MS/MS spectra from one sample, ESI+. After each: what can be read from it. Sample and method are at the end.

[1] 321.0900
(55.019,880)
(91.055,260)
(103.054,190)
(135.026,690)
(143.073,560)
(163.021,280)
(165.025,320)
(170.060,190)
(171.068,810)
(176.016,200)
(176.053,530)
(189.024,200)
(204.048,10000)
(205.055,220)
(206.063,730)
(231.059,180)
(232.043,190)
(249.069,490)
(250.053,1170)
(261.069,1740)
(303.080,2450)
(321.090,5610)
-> C15H17N2O4S+; most likely C15H16N2O4S as [M+H]+. No structure assigned. (p = 0.98). Energy setting: 27.5.
Peaks:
- m/z 55.019 C3H3O+
- m/z 135.026 C8H7S+
- m/z 176.053 C10H10NS+
- m/z 204.048 C11H10NOS+
- m/z 206.063 C11H12NOS+
- m/z 249.069 C12H13N2O2S+ loss of C3H4O2
- m/z 250.053 C12H12NO3S+ loss of C3H5NO
- m/z 261.069 C13H13N2O2S+ loss of C2H4O2
- m/z 303.080 C15H15N2O3S+ loss of H2O
- m/z 321.090 C15H17N2O4S+ (precursor)

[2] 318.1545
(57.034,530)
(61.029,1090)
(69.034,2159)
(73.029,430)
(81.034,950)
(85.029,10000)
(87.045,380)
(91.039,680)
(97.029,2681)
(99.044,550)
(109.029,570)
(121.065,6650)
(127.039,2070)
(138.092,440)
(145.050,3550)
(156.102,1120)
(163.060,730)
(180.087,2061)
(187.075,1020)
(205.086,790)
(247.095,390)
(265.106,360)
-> The ion is C14H24NO7+. Class: Organooxygen compounds. (p = 1.00). Energy setting: 27.5.
Peaks:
- m/z 57.034 C3H5O+
- m/z 61.029 C2H5O2+
- m/z 69.034 C4H5O+
- m/z 73.029 C3H5O2+
- m/z 81.034 C5H5O+
- m/z 85.029 C4H5O2+
- m/z 91.039 C3H7O3+
- m/z 97.029 C5H5O2+
- m/z 99.044 C5H7O2+
- m/z 109.029 C6H5O2+
- m/z 121.065 C8H9O+
- m/z 127.039 C6H7O3+
- m/z 145.050 C6H9O4+
- m/z 156.102 C8H14NO2+
- m/z 163.060 C6H11O5+
- m/z 180.087 C6H14NO5+
- m/z 187.075 C12H11O2+
- m/z 205.086 C12H13O3+

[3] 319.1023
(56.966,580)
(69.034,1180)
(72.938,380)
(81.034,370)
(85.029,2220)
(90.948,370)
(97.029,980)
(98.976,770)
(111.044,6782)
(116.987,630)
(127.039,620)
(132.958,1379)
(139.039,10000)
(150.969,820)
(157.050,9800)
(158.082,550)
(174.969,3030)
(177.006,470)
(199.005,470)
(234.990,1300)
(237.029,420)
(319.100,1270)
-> C13H19O9+; most likely C13H18O9 as [M+H]+. No structure assigned. (p = 0.91). Energy setting: 27.5.
Peaks:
- m/z 69.034 C4H5O+
- m/z 85.029 C4H5O2+
- m/z 97.029 C5H5O2+
- m/z 111.044 C6H7O2+
- m/z 127.039 C6H7O3+
- m/z 139.039 C7H7O3+
- m/z 157.050 C7H9O4+
- m/z 319.100 C13H19O9+ (precursor)

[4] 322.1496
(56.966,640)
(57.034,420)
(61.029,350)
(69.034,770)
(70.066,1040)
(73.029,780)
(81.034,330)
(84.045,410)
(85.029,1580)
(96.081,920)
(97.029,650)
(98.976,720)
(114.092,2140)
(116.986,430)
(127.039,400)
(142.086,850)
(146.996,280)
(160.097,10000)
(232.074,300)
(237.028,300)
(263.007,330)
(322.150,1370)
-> C13H24NO8+; most likely C13H23NO8 as [M+H]+. No structure assigned. (p = 0.92). Energy setting: 27.5.
Candidates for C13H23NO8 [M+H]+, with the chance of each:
- O=C(O)C1CCCN1CCOC1OC(CO)C(O)C(O)C1O (in silico) 15%
- other 85%
Peaks:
- m/z 57.034 C3H5O+
- m/z 69.034 C4H5O+
- m/z 70.066 C4H8N+
- m/z 73.029 C3H5O2+
- m/z 84.045 C4H6NO+
- m/z 85.029 C4H5O2+
- m/z 96.081 C6H10N+
- m/z 97.029 C5H5O2+
- m/z 114.092 C6H12NO+
- m/z 127.039 C6H7O3+
- m/z 142.086 C7H12NO2+
- m/z 160.097 C7H14NO3+
- m/z 322.150 C13H24NO8+ (precursor)

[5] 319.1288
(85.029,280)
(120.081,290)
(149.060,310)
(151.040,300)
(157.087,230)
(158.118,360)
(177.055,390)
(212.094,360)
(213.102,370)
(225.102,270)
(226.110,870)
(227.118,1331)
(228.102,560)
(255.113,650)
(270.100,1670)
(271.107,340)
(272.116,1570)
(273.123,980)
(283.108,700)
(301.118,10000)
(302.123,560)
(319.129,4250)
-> C16H19N2O5+; most likely C16H18N2O5 as [M+H]+. No structure assigned. (p = 0.79). Energy setting: 27.5.
Peaks:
- m/z 227.118 C14H15N2O+ loss of C2H4O4
- m/z 228.102 C14H14NO2+ loss of C2H5NO3
- m/z 255.113 C15H15N2O2+ loss of CH2O2 + H2O
- m/z 270.100 C15H14N2O3+•
- m/z 272.116 C15H16N2O3+•
- m/z 273.123 C15H17N2O3+ loss of CH2O2
- m/z 283.108 C16H15N2O3+ loss of 2 H2O
- m/z 301.118 C16H17N2O4+ loss of H2O
- m/z 319.129 C16H19N2O5+ (precursor)

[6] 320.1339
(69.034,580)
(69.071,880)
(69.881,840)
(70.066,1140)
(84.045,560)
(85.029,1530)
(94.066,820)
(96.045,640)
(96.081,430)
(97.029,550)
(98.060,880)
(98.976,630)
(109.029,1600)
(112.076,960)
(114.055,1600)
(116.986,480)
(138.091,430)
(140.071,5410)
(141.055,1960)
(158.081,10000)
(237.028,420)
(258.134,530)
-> The ion is C13H22NO8+. (p = 1.00). Energy setting: 27.5.
Peaks:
- m/z 69.034 C4H5O+
- m/z 69.071 C5H9+
- m/z 70.066 C4H8N+
- m/z 84.045 C4H6NO+
- m/z 85.029 C4H5O2+
- m/z 94.066 C6H8N+
- m/z 96.045 C5H6NO+
- m/z 96.081 C6H10N+
- m/z 97.029 C5H5O2+
- m/z 98.060 C5H8NO+
- m/z 109.029 C6H5O2+
- m/z 112.076 C6H10NO+
- m/z 114.055 C5H8NO2+
- m/z 138.091 C8H12NO+
- m/z 140.071 C7H10NO2+
- m/z 141.055 C7H9O3+
- m/z 158.081 C7H12NO3+
- m/z 258.134 C12H20NO5+ loss of CH2O3

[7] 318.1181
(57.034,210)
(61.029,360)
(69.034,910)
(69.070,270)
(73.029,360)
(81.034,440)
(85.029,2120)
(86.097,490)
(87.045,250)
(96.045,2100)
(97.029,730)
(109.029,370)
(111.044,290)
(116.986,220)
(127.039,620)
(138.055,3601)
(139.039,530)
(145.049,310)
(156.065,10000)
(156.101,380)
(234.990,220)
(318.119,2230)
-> The ion is C13H20NO8+. (p = 0.99). Energy setting: 27.5.
Peaks:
- m/z 69.034 C4H5O+
- m/z 81.034 C5H5O+
- m/z 85.029 C4H5O2+
- m/z 86.097 C5H12N+
- m/z 96.045 C5H6NO+
- m/z 97.029 C5H5O2+
- m/z 127.039 C6H7O3+
- m/z 138.055 C7H8NO2+
- m/z 139.039 C7H7O3+
- m/z 156.065 C7H10NO3+
- m/z 318.119 C13H20NO8+ (precursor)

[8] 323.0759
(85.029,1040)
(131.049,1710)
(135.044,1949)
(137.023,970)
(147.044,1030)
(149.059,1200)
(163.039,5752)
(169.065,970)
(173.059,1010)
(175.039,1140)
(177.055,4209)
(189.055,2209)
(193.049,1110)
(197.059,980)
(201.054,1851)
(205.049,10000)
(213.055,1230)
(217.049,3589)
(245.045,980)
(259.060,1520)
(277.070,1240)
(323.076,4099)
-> C15H15O8+; most likely C15H14O8 as [M+H]+. No structure assigned. (p = 0.97). Energy setting: 27.5.
Peaks:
- m/z 85.029 C4H5O2+
- m/z 131.049 C9H7O+
- m/z 135.044 C8H7O2+
- m/z 137.023 C7H5O3+
- m/z 147.044 C9H7O2+
- m/z 149.059 C9H9O2+
- m/z 163.039 C9H7O3+
- m/z 169.065 C12H9O+
- m/z 173.059 C11H9O2+
- m/z 175.039 C10H7O3+
- m/z 177.055 C10H9O3+
- m/z 189.055 C11H9O3+
- m/z 193.049 C10H9O4+
- m/z 197.059 C13H9O2+
- m/z 201.054 C12H9O3+
- m/z 205.049 C11H9O4+
- m/z 213.055 C13H9O3+
- m/z 217.049 C12H9O4+
- m/z 245.045 C13H9O5+ loss of C2H6O3
- m/z 259.060 C14H11O5+ loss of CH2O2 + H2O
- m/z 323.076 C15H15O8+ (precursor)

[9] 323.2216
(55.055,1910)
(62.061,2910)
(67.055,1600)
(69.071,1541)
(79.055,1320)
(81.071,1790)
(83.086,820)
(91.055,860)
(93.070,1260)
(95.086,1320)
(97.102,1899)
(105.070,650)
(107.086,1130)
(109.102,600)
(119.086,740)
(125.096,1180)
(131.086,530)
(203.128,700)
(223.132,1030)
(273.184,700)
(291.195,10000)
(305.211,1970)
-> The ion is C19H31O4+. (p = 1.00). Energy setting: 27.5.
Peaks:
- m/z 55.055 C4H7+
- m/z 67.055 C5H7+
- m/z 69.071 C5H9+
- m/z 79.055 C6H7+
- m/z 81.071 C6H9+
- m/z 83.086 C6H11+
- m/z 91.055 C7H7+
- m/z 93.070 C7H9+
- m/z 95.086 C7H11+
- m/z 97.102 C7H13+
- m/z 105.070 C8H9+
- m/z 107.086 C8H11+
- m/z 109.102 C8H13+
- m/z 119.086 C9H11+
- m/z 125.096 C8H13O+
- m/z 131.086 C10H11+
- m/z 203.128 C10H19O4+
- m/z 223.132 C13H19O3+
- m/z 273.184 C18H25O2+ loss of CH6O2
- m/z 291.195 C18H27O3+ loss of CH4O
- m/z 305.211 C19H29O3+ loss of H2O

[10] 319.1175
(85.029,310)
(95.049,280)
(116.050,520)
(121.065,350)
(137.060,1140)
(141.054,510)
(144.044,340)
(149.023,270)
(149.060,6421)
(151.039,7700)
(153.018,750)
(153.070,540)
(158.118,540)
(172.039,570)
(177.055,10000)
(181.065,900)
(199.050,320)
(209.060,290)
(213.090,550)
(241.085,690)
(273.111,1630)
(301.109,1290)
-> C17H19O6+; most likely C17H18O6 as [M+H]+. No structure assigned. (p = 0.97). Energy setting: 27.5.
Candidates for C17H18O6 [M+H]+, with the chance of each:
- COc1cc(C(=O)C(CO)c2ccc(O)c(OC)c2)ccc1O 41%
- Erone, COc1cc(C(=O)C(CO)Oc2ccccc2OC)ccc1O 18%
- COc1ccc(C(=O)C(O)Cc2ccc(O)c(OC)c2)c(O)c1 7%
- COc1ccc(O)c(C(=O)C(CO)c2ccc(OC)c(O)c2)c1 4%
- other 30%
Peaks:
- m/z 137.060 C8H9O2+
- m/z 141.054 C7H9O3+
- m/z 149.060 C9H9O2+
- m/z 151.039 C8H7O3+
- m/z 153.018 C7H5O4+
- m/z 153.070 C12H9+
- m/z 177.055 C10H9O3+
- m/z 181.065 C13H9O+
- m/z 301.109 C17H17O5+ loss of H2O

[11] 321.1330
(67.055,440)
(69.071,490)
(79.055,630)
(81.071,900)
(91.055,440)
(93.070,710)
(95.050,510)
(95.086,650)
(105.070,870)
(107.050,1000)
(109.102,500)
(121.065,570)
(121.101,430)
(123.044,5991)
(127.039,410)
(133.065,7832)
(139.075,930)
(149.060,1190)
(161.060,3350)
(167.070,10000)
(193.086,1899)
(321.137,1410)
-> Level 3: related to the [M+H]+ ion of 3-(2-Hydroxy-3,4-dimethoxyphenyl)-7-chromanol, COc1ccc(C2COc3cc(O)ccc3C2)c(O)c1OC, with +H2O (+18.0106 Da). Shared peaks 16, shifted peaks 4. That gives C17H21O6+. The formula is firmer than the structure. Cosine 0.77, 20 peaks. Energy setting: 27.5.
Peaks:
- m/z 79.055 C6H7+
- m/z 81.071 C6H9+
- m/z 91.055 C7H7+
- m/z 93.070 C7H9+
- m/z 95.050 C6H7O+
- m/z 105.070 C8H9+
- m/z 107.050 C7H7O+
- m/z 121.065 C8H9O+
- m/z 123.044 C7H7O2+
- m/z 127.039 C6H7O3+
- m/z 133.065 C9H9O+
- m/z 139.075 C8H11O2+
- m/z 149.060 C9H9O2+
- m/z 161.060 C10H9O2+
- m/z 167.070 C9H11O3+
- m/z 193.086 C11H13O3+
- m/z 321.137 C17H21O6+ (precursor)

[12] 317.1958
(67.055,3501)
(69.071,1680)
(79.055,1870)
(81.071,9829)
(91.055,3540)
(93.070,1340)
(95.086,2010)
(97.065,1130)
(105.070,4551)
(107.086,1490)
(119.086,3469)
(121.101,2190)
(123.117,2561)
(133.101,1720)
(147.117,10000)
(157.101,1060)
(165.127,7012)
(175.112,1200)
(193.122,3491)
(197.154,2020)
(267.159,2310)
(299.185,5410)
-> C16H29O6+; most likely C16H28O6 as [M+H]+. No structure assigned. (p = 0.97). Energy setting: 27.5.
Peaks:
- m/z 67.055 C5H7+
- m/z 69.071 C5H9+
- m/z 79.055 C6H7+
- m/z 81.071 C6H9+
- m/z 91.055 C7H7+
- m/z 93.070 C7H9+
- m/z 95.086 C7H11+
- m/z 97.065 C6H9O+
- m/z 105.070 C8H9+
- m/z 107.086 C8H11+
- m/z 119.086 C9H11+
- m/z 121.101 C9H13+
- m/z 123.117 C9H15+
- m/z 133.101 C10H13+
- m/z 147.117 C11H15+
- m/z 157.101 C12H13+
- m/z 165.127 C11H17O+
- m/z 197.154 C12H21O2+
- m/z 267.159 C15H23O4+ loss of CH6O2
- m/z 299.185 C16H27O5+ loss of H2O

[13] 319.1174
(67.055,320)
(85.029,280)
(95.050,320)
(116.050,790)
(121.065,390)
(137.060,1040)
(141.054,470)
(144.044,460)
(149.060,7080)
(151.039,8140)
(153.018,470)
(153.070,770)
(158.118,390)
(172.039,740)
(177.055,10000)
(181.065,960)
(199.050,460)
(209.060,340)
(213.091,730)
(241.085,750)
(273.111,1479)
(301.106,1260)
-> C17H19O6+; most likely C17H18O6 as [M+H]+. No structure assigned. (p = 0.97). Energy setting: 27.5.
Candidates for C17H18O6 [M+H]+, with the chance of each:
- COc1cc(C(=O)C(CO)c2ccc(O)c(OC)c2)ccc1O 41%
- Erone, COc1cc(C(=O)C(CO)Oc2ccccc2OC)ccc1O 18%
- COc1ccc(C(=O)C(O)Cc2ccc(O)c(OC)c2)c(O)c1 7%
- COc1ccc(O)c(C(=O)C(CO)c2ccc(OC)c(O)c2)c1 4%
- other 30%
Peaks:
- m/z 137.060 C8H9O2+
- m/z 141.054 C7H9O3+
- m/z 149.060 C9H9O2+
- m/z 151.039 C8H7O3+
- m/z 153.018 C7H5O4+
- m/z 153.070 C12H9+
- m/z 177.055 C10H9O3+
- m/z 181.065 C13H9O+
- m/z 213.091 C14H13O2+

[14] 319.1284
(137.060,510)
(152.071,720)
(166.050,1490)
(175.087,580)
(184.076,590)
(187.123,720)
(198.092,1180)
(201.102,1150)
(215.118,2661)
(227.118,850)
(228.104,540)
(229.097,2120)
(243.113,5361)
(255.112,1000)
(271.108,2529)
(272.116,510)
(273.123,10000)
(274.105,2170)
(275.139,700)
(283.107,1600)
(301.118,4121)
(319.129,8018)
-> C16H19N2O5+; most likely C16H18N2O5 as [M+H]+. No structure assigned. (p = 0.75). Energy setting: 27.5.
Peaks:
- m/z 137.060 C8H9O2+
- m/z 152.071 C8H10NO2+
- m/z 166.050 C8H8NO3+
- m/z 175.087 C10H11N2O+
- m/z 184.076 C12H10NO+
- m/z 187.123 C12H15N2+
- m/z 198.092 C13H12NO+
- m/z 201.102 C12H13N2O+
- m/z 215.118 C13H15N2O+
- m/z 227.118 C14H15N2O+ loss of C2H4O4
- m/z 229.097 C13H13N2O2+ loss of C3H6O3
- m/z 243.113 C14H15N2O2+ loss of C2H4O3
- m/z 255.112 C15H15N2O2+ loss of CH2O2 + H2O
- m/z 271.108 C15H15N2O3+ loss of CH4O2
- m/z 273.123 C15H17N2O3+ loss of CH2O2
- m/z 275.139 C15H19N2O3+ loss of CO2
- m/z 283.107 C16H15N2O3+ loss of 2 H2O
- m/z 301.118 C16H17N2O4+ loss of H2O
- m/z 319.129 C16H19N2O5+ (precursor)

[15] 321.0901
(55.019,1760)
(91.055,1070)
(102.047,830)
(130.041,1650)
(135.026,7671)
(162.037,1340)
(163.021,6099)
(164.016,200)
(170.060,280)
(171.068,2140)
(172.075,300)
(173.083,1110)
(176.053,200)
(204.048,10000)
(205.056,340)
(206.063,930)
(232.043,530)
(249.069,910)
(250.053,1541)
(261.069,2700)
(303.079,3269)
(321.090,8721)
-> C15H17N2O4S+; most likely C15H16N2O4S as [M+H]+. No structure assigned. (p = 0.97). Energy setting: 27.5.
Peaks:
- m/z 55.019 C3H3O+
- m/z 91.055 C7H7+
- m/z 130.041 C9H6O+•
- m/z 135.026 C8H7S+
- m/z 162.037 C9H8NS+
- m/z 163.021 C9H7OS+
- m/z 171.068 C11H9NO+•
- m/z 173.083 C11H11NO+•
- m/z 204.048 C11H10NOS+
- m/z 206.063 C11H12NOS+
- m/z 232.043 C12H10NO2S+ loss of C3H7NO2
- m/z 249.069 C12H13N2O2S+ loss of C3H4O2
- m/z 250.053 C12H12NO3S+ loss of C3H5NO
- m/z 261.069 C13H13N2O2S+ loss of C2H4O2
- m/z 303.079 C15H15N2O3S+ loss of H2O
- m/z 321.090 C15H17N2O4S+ (precursor)

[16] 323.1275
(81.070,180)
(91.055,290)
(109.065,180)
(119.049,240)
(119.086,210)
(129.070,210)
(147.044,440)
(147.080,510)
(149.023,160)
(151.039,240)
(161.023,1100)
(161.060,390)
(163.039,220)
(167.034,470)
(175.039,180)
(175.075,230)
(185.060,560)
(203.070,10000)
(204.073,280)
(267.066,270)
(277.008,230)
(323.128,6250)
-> Neutral formula C20H18O4 ([M+H]+); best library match Isobavachromene, SMILES c1cc(O)ccc1C=CC(=O)c1ccc2c(c1O)C=CC(C)(C)O2. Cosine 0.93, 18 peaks. Energy setting: 27.5.
Peaks:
- m/z 81.070 C6H9+
- m/z 91.055 C7H7+ benzyl/tropylium
- m/z 109.065 C7H9O+
- m/z 119.049 C8H7O+ (*C=Cc1ccc(O)cc1)
- m/z 119.086 C9H11+
- m/z 129.070 C10H9+
- m/z 147.044 C9H7O2+ coumaroyl acylium
- m/z 147.080 C10H11O+
- m/z 149.023 C8H5O3+
- m/z 151.039 C8H7O3+
- m/z 161.023 C9H5O3+
- m/z 161.060 C10H9O2+
- m/z 163.039 C9H7O3+
- m/z 167.034 C8H7O4+
- m/z 175.039 C10H7O3+
- m/z 175.075 C11H11O2+ (*c1ccc2c(c1O)C=CC(C)(C)O2)
- m/z 185.060 C12H9O2+
- m/z 203.070 C12H11O3+ (*C(=O)c1ccc2c(c1O)C=CC(C)(C)O2)
- m/z 323.128 C20H19O4+ (precursor)

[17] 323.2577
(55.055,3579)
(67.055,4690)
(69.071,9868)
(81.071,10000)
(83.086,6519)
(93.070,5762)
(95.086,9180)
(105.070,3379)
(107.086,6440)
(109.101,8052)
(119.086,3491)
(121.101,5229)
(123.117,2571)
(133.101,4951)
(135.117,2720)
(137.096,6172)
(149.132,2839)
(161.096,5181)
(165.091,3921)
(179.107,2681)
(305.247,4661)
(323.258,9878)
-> The ion is C20H35O3+. (p = 1.00). Energy setting: 27.5.
Peaks:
- m/z 55.055 C4H7+
- m/z 67.055 C5H7+
- m/z 69.071 C5H9+
- m/z 81.071 C6H9+
- m/z 83.086 C6H11+
- m/z 93.070 C7H9+
- m/z 95.086 C7H11+
- m/z 105.070 C8H9+
- m/z 107.086 C8H11+
- m/z 109.101 C8H13+
- m/z 119.086 C9H11+
- m/z 121.101 C9H13+
- m/z 123.117 C9H15+
- m/z 133.101 C10H13+
- m/z 135.117 C10H15+
- m/z 137.096 C9H13O+
- m/z 149.132 C11H17+
- m/z 161.096 C11H13O+
- m/z 165.091 C10H13O2+
- m/z 179.107 C11H15O2+
- m/z 305.247 C20H33O2+ loss of H2O
- m/z 323.258 C20H35O3+ (precursor)

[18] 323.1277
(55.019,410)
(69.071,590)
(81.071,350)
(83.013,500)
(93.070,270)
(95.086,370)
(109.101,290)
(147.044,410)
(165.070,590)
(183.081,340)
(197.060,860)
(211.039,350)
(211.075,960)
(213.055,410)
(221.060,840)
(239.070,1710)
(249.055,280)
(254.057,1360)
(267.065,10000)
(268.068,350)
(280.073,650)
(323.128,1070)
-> C20H19O4+; most likely C20H18O4 as [M+H]+. No structure assigned. (p = 0.82). Energy setting: 27.5.
Peaks:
- m/z 55.019 C3H3O+
- m/z 69.071 C5H9+
- m/z 83.013 C4H3O2+
- m/z 147.044 C9H7O2+
- m/z 165.070 C13H9+
- m/z 197.060 C13H9O2+
- m/z 211.075 C14H11O2+
- m/z 213.055 C13H9O3+
- m/z 221.060 C15H9O2+
- m/z 239.070 C15H11O3+ loss of C5H8O
- m/z 254.057 C15H10O4+•
- m/z 267.065 C16H11O4+ loss of C4H8
- m/z 323.128 C20H19O4+ (precursor)

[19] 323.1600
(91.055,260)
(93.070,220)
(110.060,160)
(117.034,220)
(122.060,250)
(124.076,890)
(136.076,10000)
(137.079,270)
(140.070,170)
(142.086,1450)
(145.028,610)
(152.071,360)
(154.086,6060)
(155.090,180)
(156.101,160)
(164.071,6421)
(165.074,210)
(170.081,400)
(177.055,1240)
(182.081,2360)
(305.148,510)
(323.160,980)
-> The ion is C16H23N2O5+. (p = 0.99). Energy setting: 27.5.
Peaks:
- m/z 124.076 C7H10NO+
- m/z 136.076 C8H10NO+
- m/z 142.086 C7H12NO2+
- m/z 145.028 C9H5O2+
- m/z 154.086 C8H12NO2+
- m/z 164.071 C9H10NO2+
- m/z 170.081 C8H12NO3+
- m/z 177.055 C10H9O3+
- m/z 182.081 C9H12NO3+
- m/z 323.160 C16H23N2O5+ (precursor)

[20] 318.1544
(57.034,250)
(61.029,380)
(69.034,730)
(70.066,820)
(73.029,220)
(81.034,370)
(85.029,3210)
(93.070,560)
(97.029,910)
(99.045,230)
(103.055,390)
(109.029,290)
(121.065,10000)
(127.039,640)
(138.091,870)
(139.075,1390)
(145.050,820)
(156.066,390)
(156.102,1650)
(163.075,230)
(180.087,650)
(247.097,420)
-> The ion is C14H24NO7+. (p = 1.00). Energy setting: 27.5.
Peaks:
- m/z 69.034 C4H5O+
- m/z 85.029 C4H5O2+
- m/z 93.070 C7H9+
- m/z 97.029 C5H5O2+
- m/z 121.065 C8H9O+
- m/z 127.039 C6H7O3+
- m/z 139.075 C8H11O2+
- m/z 145.050 C6H9O4+
- m/z 156.102 C8H14NO2+
- m/z 180.087 C6H14NO5+
- m/z 247.097 C14H15O4+ loss of H9NO3

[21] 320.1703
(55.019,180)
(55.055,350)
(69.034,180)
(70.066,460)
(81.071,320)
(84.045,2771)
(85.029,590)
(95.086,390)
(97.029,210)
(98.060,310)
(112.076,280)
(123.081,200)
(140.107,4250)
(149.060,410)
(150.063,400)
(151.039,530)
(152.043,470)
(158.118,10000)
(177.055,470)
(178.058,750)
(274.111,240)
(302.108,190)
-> C14H26NO7+; most likely C14H25NO7 as [M+H]+. No structure assigned. (p = 0.93). Energy setting: 27.5.
Candidates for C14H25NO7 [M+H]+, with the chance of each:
- CC(CC1CCCC(=O)N1)OC1OC(CO)C(O)C(O)C1O (in silico) 20%
- other 80%
Peaks:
- m/z 70.066 C4H8N+
- m/z 84.045 C4H6NO+
- m/z 85.029 C4H5O2+
- m/z 140.107 C8H14NO+
- m/z 149.060 C9H9O2+
- m/z 151.039 C8H7O3+
- m/z 158.118 C8H16NO2+

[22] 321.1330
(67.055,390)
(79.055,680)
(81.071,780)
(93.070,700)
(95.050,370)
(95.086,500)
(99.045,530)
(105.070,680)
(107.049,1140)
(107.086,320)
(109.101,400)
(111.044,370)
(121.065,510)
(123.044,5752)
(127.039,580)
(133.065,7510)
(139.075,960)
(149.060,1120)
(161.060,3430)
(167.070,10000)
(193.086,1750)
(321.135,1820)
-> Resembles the [M+H]+ spectrum of 3-(2-Hydroxy-3,4-dimethoxyphenyl)-7-chromanol (COc1ccc(C2COc3cc(O)ccc3C2)c(O)c1OC, m/z 303.1227); the precursor differs by +H2O. (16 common, 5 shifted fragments) That gives C17H21O6+. The formula is firmer than the structure. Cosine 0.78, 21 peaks. Energy setting: 27.5.
Peaks:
- m/z 79.055 C6H7+
- m/z 81.071 C6H9+
- m/z 93.070 C7H9+
- m/z 95.050 C6H7O+
- m/z 105.070 C8H9+
- m/z 107.049 C7H7O+
- m/z 121.065 C8H9O+
- m/z 123.044 C7H7O2+
- m/z 127.039 C6H7O3+
- m/z 133.065 C9H9O+
- m/z 139.075 C8H11O2+
- m/z 149.060 C9H9O2+
- m/z 161.060 C10H9O2+
- m/z 167.070 C9H11O3+
- m/z 193.086 C11H13O3+
- m/z 321.135 C17H21O6+ (precursor)

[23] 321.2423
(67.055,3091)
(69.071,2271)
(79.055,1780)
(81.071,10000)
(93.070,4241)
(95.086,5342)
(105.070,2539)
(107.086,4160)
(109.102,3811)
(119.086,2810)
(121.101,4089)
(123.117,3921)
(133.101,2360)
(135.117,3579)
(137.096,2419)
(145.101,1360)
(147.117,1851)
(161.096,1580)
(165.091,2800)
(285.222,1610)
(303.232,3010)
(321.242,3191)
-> The ion is C20H33O3+. (p = 1.00). Energy setting: 27.5.
Peaks:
- m/z 67.055 C5H7+
- m/z 69.071 C5H9+
- m/z 79.055 C6H7+
- m/z 81.071 C6H9+
- m/z 93.070 C7H9+
- m/z 95.086 C7H11+
- m/z 105.070 C8H9+
- m/z 107.086 C8H11+
- m/z 109.102 C8H13+
- m/z 119.086 C9H11+
- m/z 121.101 C9H13+
- m/z 123.117 C9H15+
- m/z 133.101 C10H13+
- m/z 135.117 C10H15+
- m/z 137.096 C9H13O+
- m/z 145.101 C11H13+
- m/z 147.117 C11H15+
- m/z 161.096 C11H13O+
- m/z 165.091 C10H13O2+
- m/z 285.222 C20H29O+ loss of 2 H2O
- m/z 303.232 C20H31O2+ loss of H2O
- m/z 321.242 C20H33O3+ (precursor)

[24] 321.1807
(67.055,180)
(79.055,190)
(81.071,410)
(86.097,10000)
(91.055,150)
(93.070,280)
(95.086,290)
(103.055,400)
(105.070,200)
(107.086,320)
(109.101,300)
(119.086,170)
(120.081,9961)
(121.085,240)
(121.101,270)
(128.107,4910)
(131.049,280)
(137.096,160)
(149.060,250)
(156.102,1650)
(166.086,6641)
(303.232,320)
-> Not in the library, but it fragments like 2-pentanamido-3-phenylpropanoic acid (CCCCC(=O)NC(Cc1ccccc1)C(=O)O) offset by +71.0371 = +C3H5NO. (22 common, 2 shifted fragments) Likely C17H24N2O4, observed as [M+H]+. The scaffold is a hypothesis. Energy setting: 27.5.
Peaks:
- m/z 67.055 C5H7+
- m/z 79.055 C6H7+
- m/z 81.071 C6H9+
- m/z 86.097 C5H12N+
- m/z 91.055 C7H7+
- m/z 93.070 C7H9+
- m/z 95.086 C7H11+
- m/z 105.070 C8H9+
- m/z 107.086 C8H11+
- m/z 109.101 C8H13+
- m/z 119.086 C9H11+
- m/z 120.081 C8H10N+
- m/z 121.101 C9H13+
- m/z 128.107 C7H14NO+
- m/z 131.049 C9H7O+
- m/z 137.096 C9H13O+
- m/z 149.060 C9H9O2+
- m/z 156.102 C8H14NO2+
- m/z 166.086 C9H12NO2+

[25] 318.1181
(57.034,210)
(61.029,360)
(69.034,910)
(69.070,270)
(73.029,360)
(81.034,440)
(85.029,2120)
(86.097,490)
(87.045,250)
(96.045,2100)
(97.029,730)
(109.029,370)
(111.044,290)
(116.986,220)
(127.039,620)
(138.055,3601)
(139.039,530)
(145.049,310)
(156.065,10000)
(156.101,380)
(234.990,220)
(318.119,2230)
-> The ion is C13H20NO8+. (p = 0.99). Energy setting: 27.5.
Peaks:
- m/z 69.034 C4H5O+
- m/z 81.034 C5H5O+
- m/z 85.029 C4H5O2+
- m/z 86.097 C5H12N+
- m/z 96.045 C5H6NO+
- m/z 97.029 C5H5O2+
- m/z 127.039 C6H7O3+
- m/z 138.055 C7H8NO2+
- m/z 139.039 C7H7O3+
- m/z 156.065 C7H10NO3+
- m/z 318.119 C13H20NO8+ (precursor)

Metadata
Source given for the study: Lespedeza thunbergii subsp. Formosa
Mass spectrometer: Q Exactive
Study: Reference metabolome of Lespedeza thunbergii subsp. Formosa, several tissues, redundant spectra removed
